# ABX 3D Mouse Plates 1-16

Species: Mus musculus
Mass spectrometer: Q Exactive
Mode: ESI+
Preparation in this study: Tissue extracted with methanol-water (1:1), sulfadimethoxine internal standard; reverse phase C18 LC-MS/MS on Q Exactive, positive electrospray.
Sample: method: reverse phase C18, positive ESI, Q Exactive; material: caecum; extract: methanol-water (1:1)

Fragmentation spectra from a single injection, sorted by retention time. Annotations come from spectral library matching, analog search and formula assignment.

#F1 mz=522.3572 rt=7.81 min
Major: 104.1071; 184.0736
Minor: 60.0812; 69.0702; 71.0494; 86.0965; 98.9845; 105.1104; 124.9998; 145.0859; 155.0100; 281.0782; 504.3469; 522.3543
[M+H]+ of LPC 18:1, C26H52NO7P (rule-based lipid annotation).

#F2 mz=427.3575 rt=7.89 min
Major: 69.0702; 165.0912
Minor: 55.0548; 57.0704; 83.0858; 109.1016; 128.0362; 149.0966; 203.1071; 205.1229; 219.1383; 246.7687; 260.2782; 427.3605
Ion formula C29H47O2+; adduct and structure open. Class: Prenol lipids. Estimated probability 0.99.

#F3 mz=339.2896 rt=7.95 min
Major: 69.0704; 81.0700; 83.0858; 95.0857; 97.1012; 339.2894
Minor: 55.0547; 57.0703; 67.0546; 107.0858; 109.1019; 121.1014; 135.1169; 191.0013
Ion formula C21H39O3+; adduct and structure open. Class: Glycerolipids. Estimated probability 1.00.

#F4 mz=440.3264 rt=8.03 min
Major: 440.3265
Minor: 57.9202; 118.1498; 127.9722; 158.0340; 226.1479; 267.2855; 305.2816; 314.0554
Unknown.

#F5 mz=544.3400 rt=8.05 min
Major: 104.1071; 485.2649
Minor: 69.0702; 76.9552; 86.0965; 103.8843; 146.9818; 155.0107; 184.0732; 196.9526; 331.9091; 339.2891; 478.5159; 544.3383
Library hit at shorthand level: LPC 18:1 | C26H52NO7P | [M+Na]+. Compound class: lysophosphatidylcholine.

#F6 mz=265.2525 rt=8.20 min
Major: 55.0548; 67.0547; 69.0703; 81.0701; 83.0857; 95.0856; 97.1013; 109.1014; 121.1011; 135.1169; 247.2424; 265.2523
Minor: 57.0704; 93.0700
[M+H-H2O]+ of FA 18:1, C18H34O2; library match, given at the level the spectrum supports. Class: fatty acid.

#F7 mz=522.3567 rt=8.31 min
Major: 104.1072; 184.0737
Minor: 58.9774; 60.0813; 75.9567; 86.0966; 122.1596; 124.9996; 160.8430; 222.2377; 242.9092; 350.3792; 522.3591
LPC 18:1, C26H52NO7P, [M+H]+; lysophosphatidylcholine by its class-specific fragments. The chain is known only by its carbons and double bonds.

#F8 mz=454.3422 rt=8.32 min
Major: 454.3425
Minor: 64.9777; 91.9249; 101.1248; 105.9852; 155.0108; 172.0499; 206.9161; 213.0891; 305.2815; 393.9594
No annotation.

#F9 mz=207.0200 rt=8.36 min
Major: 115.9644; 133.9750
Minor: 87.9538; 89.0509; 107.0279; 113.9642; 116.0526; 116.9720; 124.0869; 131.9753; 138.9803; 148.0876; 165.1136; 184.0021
Unassigned.

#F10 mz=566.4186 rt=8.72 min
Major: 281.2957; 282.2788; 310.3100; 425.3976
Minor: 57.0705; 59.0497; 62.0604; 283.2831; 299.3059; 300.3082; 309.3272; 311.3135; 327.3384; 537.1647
[M+H]+ of LPE 24:0, C29H60NO7P (rule-based lipid annotation).

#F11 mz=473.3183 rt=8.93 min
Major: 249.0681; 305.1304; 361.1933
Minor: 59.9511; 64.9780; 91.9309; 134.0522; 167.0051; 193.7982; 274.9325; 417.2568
Likely formula C29H45O3P ([M+H]+, ion C29H46O3P+). Class: Benzene and substituted derivatives. Estimated probability 0.91.
Candidates for C29H45O3P [M+H]+, with the chance of each: CC(C)(C)c1ccc(OP(C)(=O)Oc2ccc(C(C)(C)C)cc2C(C)(C)C)c(C(C)(C)C)c1, p=25%; bis(2,4-ditert-butylphenyl) methyl phosphite, COP(Oc1ccc(C(C)(C)C)cc1C(C)(C)C)Oc1ccc(C(C)(C)C)cc1C(C)(C)C, p=14%; Cc1cc(C(C)(C)C)c(OP(O)Oc2ccc(C(C)(C)C)cc2C(C)(C)C)c(C(C)(C)C)c1, p=11%; not listed, p=50%

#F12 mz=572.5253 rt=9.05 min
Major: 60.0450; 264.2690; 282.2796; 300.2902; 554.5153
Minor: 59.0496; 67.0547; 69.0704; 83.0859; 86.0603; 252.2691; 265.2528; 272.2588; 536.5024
Likely formula C34H69NO5 ([M+H]+, ion C34H70NO5+). Class: Sphingolipids. Estimated probability 0.99.

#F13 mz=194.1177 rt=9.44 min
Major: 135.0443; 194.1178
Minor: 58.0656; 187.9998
Likely formula C11H15NO2 ([M+H]+, ion C11H16NO2+). Estimated probability 0.93.
Candidates for C11H15NO2 [M+H]+, with the chance of each: 1,3-Benzodioxolylbutanamine, CCC(N)Cc1ccc2c(c1)OCO2, p=13%; 3-[[ethyl(methyl)amino]methyl]benzoic acid, CCN(C)Cc1cccc(C(=O)O)c1, p=6%; CNC(C)Cc1cccc(C(=O)O)c1 (in silico), p=6%; not listed, p=75%

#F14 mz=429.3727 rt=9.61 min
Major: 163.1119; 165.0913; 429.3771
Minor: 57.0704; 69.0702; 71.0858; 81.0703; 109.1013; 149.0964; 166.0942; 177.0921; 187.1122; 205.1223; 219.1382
Ion formula C29H49O2+; adduct and structure open. Class: Prenol lipids. Estimated probability 0.98.
Candidates for C29H48O2 [M+H]+, with the chance of each: Cc1c(C)c2c(c(C)c1O)CCC(C)(C=CCC(C)CCCC(C)CCCC(C)C)O2, p=26%; not listed, p=74%

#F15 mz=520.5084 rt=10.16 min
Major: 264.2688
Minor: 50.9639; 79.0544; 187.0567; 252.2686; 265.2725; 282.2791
Cer 18:1;O2/16:0, C34H67NO3, [M+H-H2O]+; ceramide by its class-specific fragments. Double-bond positions are not determined.

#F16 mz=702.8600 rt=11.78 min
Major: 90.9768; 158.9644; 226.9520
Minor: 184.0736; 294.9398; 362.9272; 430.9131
Unassigned.

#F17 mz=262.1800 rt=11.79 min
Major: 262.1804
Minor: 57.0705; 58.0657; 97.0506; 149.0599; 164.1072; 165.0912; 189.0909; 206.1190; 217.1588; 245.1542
Ion formula C16H24NO2+; adduct and structure open. Estimated probability 1.00.

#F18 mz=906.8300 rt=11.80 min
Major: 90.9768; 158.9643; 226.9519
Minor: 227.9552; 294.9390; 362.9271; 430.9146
No annotation.

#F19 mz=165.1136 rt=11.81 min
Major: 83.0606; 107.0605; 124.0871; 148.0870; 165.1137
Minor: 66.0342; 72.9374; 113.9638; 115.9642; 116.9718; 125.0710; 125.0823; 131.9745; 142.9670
Ion formula C8H13N4+; adduct and structure open. Estimated probability 1.00.
